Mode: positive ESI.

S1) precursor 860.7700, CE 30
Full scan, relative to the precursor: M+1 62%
575.5029 100 C37H67O4+
95.0853 19 C7H11+
561.4933 13
143.0683 11
ID: Likely formula C54H98O6 ([M+NH4]+, ion C54H102NO6+). It comes off at 21.8 min.

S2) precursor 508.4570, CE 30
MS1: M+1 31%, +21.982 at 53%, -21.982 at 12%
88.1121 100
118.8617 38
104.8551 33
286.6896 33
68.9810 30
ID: No confident match or formula. It comes off at 21.8 min.

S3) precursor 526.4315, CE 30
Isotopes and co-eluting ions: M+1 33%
89.0594 100
133.0858 92
327.2010 39 C14H31O8+ loss of C13H29N
177.1125 23
259.9137 6
421.4546 6
490.7383 6
ID: Likely formula C27H56O8 ([M+NH4]+, ion C27H60NO8+). It comes off at 21.8 min.
Candidates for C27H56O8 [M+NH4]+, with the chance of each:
- CCCCCCCCCCCCCOCCOCCOCCOCCOCCOCCOCCO: 0.19
- CCCCCCCCCCCC(C)OCCOCCOCCOCCOCCOCCOCCO (in silico): 0.10
- other: 0.71

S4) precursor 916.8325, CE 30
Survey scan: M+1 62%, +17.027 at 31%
603.5339 100 C39H71O4+
617.5514 66
631.5676 39
109.1012 31 C8H13+
97.1011 20 C7H13+
121.1009 14 C9H13+
ID: Level 3: TG 55:3 | C58H106O6 | [M+NH4]+. It comes off at 21.9 min.

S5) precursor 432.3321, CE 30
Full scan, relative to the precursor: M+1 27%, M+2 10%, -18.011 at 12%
159.0656 100 C7H11O4+
355.2854 94
119.0853 71 C9H11+
88.1118 61
102.1274 50
411.4025 46
ID: Composition C23H46NO6+; not identified further. It comes off at 21.9 min.

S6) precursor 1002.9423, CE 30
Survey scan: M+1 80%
703.6595 100 C46H87O4+
717.6747 45 C47H89O4+
589.5189 39 C38H69O4+
689.6442 32 C45H85O4+
617.5498 28 C40H73O4+
603.5353 24 C39H71O4+
109.1010 22 C8H13+
575.5032 20 C37H67O4+
135.1166 12 C10H15+
704.6628 12
123.1166 12 C9H15+
705.6755 12 C46H89O4+
265.2524 11 C18H33O+
121.1010 11 C9H13+
ID: [M+NH4]+ of TG 61:2, C64H120O6 (rule-based lipid annotation). It comes off at 21.9 min.

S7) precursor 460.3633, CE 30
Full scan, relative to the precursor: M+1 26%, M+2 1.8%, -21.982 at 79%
159.0649 100 C7H11O4+
383.3163 59
119.0855 35 C9H11+
88.1120 27
135.0804 19 C9H11O+
102.1281 16
374.4200 16
395.6841 14
53.9197 13
ID: Composition C25H50NO6+; not identified further. It comes off at 21.9 min.

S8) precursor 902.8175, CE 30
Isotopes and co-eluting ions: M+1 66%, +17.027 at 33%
603.5319 100
617.5521 77
589.5223 59
95.0856 26 C7H11+
604.5380 17
135.1169 13 C10H15+
265.0187 10
846.3951 10
ID: triacylglycerol; TG 54:3; C57H104O6; [M+NH4]+. Sum composition; the individual chains are not resolved. It comes off at 21.9 min.

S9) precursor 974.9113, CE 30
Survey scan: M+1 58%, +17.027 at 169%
661.6111 100 C43H81O4+
689.6479 74
675.6252 54
109.1012 32 C8H13+
603.5366 29
875.9245 29
222.8587 25
345.0302 24
825.9083 22
135.1167 20 C10H15+
532.0823 20
ID: Level 3: TG 59:2 | C62H116O6 | [M+NH4]+. It comes off at 21.9 min.

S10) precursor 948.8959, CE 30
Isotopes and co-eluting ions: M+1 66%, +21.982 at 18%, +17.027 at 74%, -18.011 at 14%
591.5364 100
647.5977 65 C42H79O4+
663.6242 64
619.5674 50
488.3850 36 C31H52O4+•
ID: [M+NH4]+ of TG 57:1, C60H114O6 (rule-based lipid annotation). Only the total of carbons and double bonds is known. It comes off at 21.9 min.

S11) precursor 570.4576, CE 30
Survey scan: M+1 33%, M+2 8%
89.0595 100 C4H9O2+
133.0858 77 C6H13O3+
177.1120 28 C8H17O4+
371.2293 22
307.6912 6
95.8585 6
98.0541 6
79.0881 5
ID: Likely formula C29H60O9 ([M+NH4]+, ion C29H64NO9+). It comes off at 21.9 min.
Candidates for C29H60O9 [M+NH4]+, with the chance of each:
- CCCCCCCCCCCC(C)OCCOCCOCCOCCOCCOCCOCCOCCO: 0.26
- CCCCCCCCCCCCCOCCOCCOCCOCCOCCOCCOCCOCCO: 0.14
- CCCCCCCCCCC(CC)OCCOCCOCCOCCOCCOCCOCCOCCO (in silico): 0.04
- CCCCCCC(CCCCCC)OCCOCCOCCOCCOCCOCCOCCOCCO (in silico): 0.03
- other: 0.53

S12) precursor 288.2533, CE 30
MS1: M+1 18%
106.0860 100 C4H12NO2+ loss of C12H22O
88.0756 46 C4H10NO+
227.2010 22 C14H27O2+ loss of C2H7NO
288.2535 16 C16H34NO3+ (precursor)
133.0518 5
170.2206 4
ID: Lauryl diethanolamide, CCCCCCCCCCCC(=O)N(CCO)CCO or a close isomer (C16H33NO3, [M+H]+). It comes off at 21.9 min.
Candidates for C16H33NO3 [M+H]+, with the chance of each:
- Lauryl diethanolamide, CCCCCCCCCCCC(=O)N(CCO)CCO: 0.16
- other: 0.84

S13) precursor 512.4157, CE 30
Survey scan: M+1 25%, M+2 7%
89.0596 100 C4H9O2+
133.0860 87 C6H13O3+
327.2010 40 C14H31O8+ loss of C12H27N
177.1127 36 C8H17O4+
475.5063 16
172.9559 14
87.9229 13
491.8853 12
ID: Likely formula C26H54O8 ([M+NH4]+, ion C26H58NO8+). It comes off at 21.9 min.
Candidates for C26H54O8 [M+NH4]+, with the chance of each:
- Dodecylheptaglycol, CCCCCCCCCCCCOCCOCCOCCOCCOCCOCCOCCO: 0.30
- CCCCCCCCCCC(C)OCCOCCOCCOCCOCCOCCOCCO (in silico): 0.05
- other: 0.65

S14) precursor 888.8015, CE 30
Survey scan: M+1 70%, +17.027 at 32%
603.5367 100
589.5128 60
575.5027 46 C37H67O4+
95.0857 26 C7H11+
109.1009 22 C8H13+
135.1174 14 C10H15+
200.7787 14
658.4421 13
149.1325 12 C11H17+
346.3792 12
289.0687 12
111.1166 11 C8H15+
222.2027 11
161.0557 11
ID: Level 3: TG 53:3 | C56H102O6 | [M+NH4]+. It comes off at 21.9 min.

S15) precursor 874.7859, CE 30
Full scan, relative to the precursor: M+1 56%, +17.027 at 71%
589.5189 100 C38H69O4+
575.5068 33
95.0858 20 C7H11+
135.1172 14 C10H15+
121.1010 13 C9H13+
109.1016 12 C8H13+
750.1355 11
176.9400 11
126.0249 10
ID: Tentative composition C55H104NO6+. It comes off at 21.9 min.

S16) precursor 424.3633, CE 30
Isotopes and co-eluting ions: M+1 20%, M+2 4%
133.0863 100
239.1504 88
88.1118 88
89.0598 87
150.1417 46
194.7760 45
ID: Composition C22H50NO6+; not identified further. It comes off at 21.9 min.

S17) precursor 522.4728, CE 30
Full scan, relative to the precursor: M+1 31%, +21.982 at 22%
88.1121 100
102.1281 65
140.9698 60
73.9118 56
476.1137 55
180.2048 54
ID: Not annotated. It comes off at 21.9 min.

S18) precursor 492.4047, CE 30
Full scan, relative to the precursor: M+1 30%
102.1275 100 C6H16N+
103.1314 2
60.0808 2
88.1122 1
460.1423 1
141.1671 1
ID: Tentative composition C30H54NO4+. It comes off at 21.9 min.

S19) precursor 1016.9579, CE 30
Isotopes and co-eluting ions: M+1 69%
717.6756 100 C47H89O4+
589.5184 60 C38H69O4+
731.6921 51 C48H91O4+
603.5339 28 C39H71O4+
109.1011 23 C8H13+
703.6586 17 C46H87O4+
265.2535 17
617.5555 15
135.1173 12 C10H15+
111.1165 10 C8H15+
121.1013 10 C9H13+
718.6818 9
149.1327 7 C11H17+
137.1330 6 C10H17+
ID: [M+NH4]+ of TG 62:2, C65H122O6 (rule-based lipid annotation). It comes off at 22.0 min.

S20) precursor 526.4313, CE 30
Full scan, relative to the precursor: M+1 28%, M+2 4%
133.0858 100
89.0595 88
177.1122 34
327.2021 28
159.0645 8 C7H11O4+
380.0066 7
365.9589 7
ID: Likely formula C27H56O8 ([M+NH4]+, ion C27H60NO8+). Class: Organooxygen compounds. It comes off at 22.0 min.
Candidates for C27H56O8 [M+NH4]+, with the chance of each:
- CCCCCCCCCCCCCOCCOCCOCCOCCOCCOCCOCCO: 0.19
- CCCCCCCCCCCC(C)OCCOCCOCCOCCOCCOCCOCCO (in silico): 0.10
- other: 0.71

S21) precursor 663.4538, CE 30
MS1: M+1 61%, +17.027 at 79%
495.2664 100 C30H40O4P+ loss of C12H24
551.3282 65 C34H48O4P+ loss of C8H16
439.2026 30 C26H32O4P+
607.3886 25 C38H56O4P+ loss of C4H8
496.2695 9
551.4285 5
552.3351 5
383.1406 5 C22H24O4P+
407.0264 5
210.1200 5
259.0648 5
ID: C42H63O4P, seen as [M+H]+. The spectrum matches Tris(2,4-di-tert-butylphenyl)phosphate, CC(C)(C)c1cc(C(C)(C)C)ccc1OP(=O)(Oc1ccc(C(C)(C)C)cc1C(C)(C)C)Oc1ccc(C(C)(C)C)cc1C(C)(C)C (MSI level 2). It comes off at 22.0 min.

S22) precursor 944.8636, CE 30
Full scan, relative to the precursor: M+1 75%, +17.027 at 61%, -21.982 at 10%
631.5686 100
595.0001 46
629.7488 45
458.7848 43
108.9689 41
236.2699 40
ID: triacylglycerol; TG 57:3; C60H110O6; [M+NH4]+. It comes off at 22.0 min.

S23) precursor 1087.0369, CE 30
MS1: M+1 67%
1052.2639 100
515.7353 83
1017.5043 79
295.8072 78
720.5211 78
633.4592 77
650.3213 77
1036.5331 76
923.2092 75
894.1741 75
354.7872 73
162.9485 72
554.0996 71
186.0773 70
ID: No confident match or formula. It comes off at 22.0 min.

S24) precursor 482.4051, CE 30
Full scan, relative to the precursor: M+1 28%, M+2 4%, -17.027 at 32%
89.0594 100
133.0859 93
283.1754 50 C12H27O7+ loss of C13H29N
177.1125 22
78.0515 10
361.6857 9
ID: Likely formula C25H52O7 ([M+NH4]+, ion C25H56NO7+). It comes off at 22.0 min.
Candidates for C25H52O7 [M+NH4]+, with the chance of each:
- CCCCCCCCCCCCCOCCOCCOCCOCCOCCOCCO: 0.28
- CCCCCCCCCCCC(C)OCCOCCOCCOCCOCCOCCO (in silico): 0.06
- other: 0.66

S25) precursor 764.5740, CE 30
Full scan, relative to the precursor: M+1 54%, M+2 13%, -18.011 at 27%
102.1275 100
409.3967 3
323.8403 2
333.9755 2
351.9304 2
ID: Unknown. It comes off at 22.0 min.

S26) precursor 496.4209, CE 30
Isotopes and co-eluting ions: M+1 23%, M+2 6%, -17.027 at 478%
133.0854 100
89.0595 98
283.1748 65 C12H27O7+
177.1141 35
68.9881 16
223.0562 15
ID: Composition C26H58NO7+; not identified further. Class: Organooxygen compounds. It comes off at 22.0 min.

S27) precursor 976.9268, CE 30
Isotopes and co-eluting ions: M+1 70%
619.5664 100 C40H75O4+
691.6589 98 C45H87O4+
663.6286 76 C43H83O4+
675.6309 74
647.5952 53 C42H79O4+
109.1011 39 C8H13+
591.5385 35
563.5030 33 C36H67O4+
703.6608 30 C46H87O4+
633.5858 26
123.1172 19 C9H15+
677.6437 17 C44H85O4+
137.1325 15 C10H17+
111.1173 15 C8H15+
ID: [M+NH4]+ of TG 59:1, C62H118O6 (rule-based lipid annotation). Only the total of carbons and double bonds is known. It comes off at 22.0 min.

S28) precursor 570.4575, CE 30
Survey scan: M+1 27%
133.0857 100 C6H13O3+
89.0595 89 C4H9O2+
177.1125 28 C8H17O4+
371.2285 22
67.9128 7
276.1212 7
67.9177 6
155.1373 6
ID: Likely formula C29H60O9 ([M+NH4]+, ion C29H64NO9+). It comes off at 22.0 min.
Candidates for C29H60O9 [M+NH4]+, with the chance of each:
- CCCCCCCCCCCC(C)OCCOCCOCCOCCOCCOCCOCCOCCO: 0.26
- CCCCCCCCCCCCCOCCOCCOCCOCCOCCOCCOCCOCCO: 0.14
- CCCCCCCCCCC(CC)OCCOCCOCCOCCOCCOCCOCCOCCO (in silico): 0.04
- CCCCCCC(CCCCCC)OCCOCCOCCOCCOCCOCCOCCOCCO (in silico): 0.03
- other: 0.53

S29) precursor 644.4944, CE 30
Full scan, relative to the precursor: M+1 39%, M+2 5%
133.0858 100 C6H13O3+
89.0596 98 C4H9O2+
177.1125 37 C8H17O4+
74.9466 13
ID: Likely formula C32H66O11 ([M+NH4]+, ion C32H70NO11+). Class: Organooxygen compounds. It comes off at 22.0 min.
Candidates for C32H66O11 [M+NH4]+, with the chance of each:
- CCCCCCCCCCCCOCCOCCOCCOCCOCCOCCOCCOCCOCCOCCO: 0.45
- CCCCCCCCCCCCC(O)COCCOCCOCCOCCOCCOCCOCCOCCOCCO: 0.03
- other: 0.52

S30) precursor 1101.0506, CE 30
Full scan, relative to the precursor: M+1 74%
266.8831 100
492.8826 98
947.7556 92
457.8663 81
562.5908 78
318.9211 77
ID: No annotation. It comes off at 22.0 min.

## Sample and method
Species: Caenorhabditis elegans
Acquired on: Thermo Orbitrap ID-X Tribrid
Study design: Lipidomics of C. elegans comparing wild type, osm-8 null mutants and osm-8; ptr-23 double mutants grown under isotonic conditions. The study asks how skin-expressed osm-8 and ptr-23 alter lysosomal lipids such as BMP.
This injection: medium: NGM plates with OP50, 51 mM NaCl; method: positive mode lipidomics, C18; genotype: osm-8(dr170) ptr-23(dr180) double mutant; time: day 1 adult; material: whole worms (day 1 adults)
Project: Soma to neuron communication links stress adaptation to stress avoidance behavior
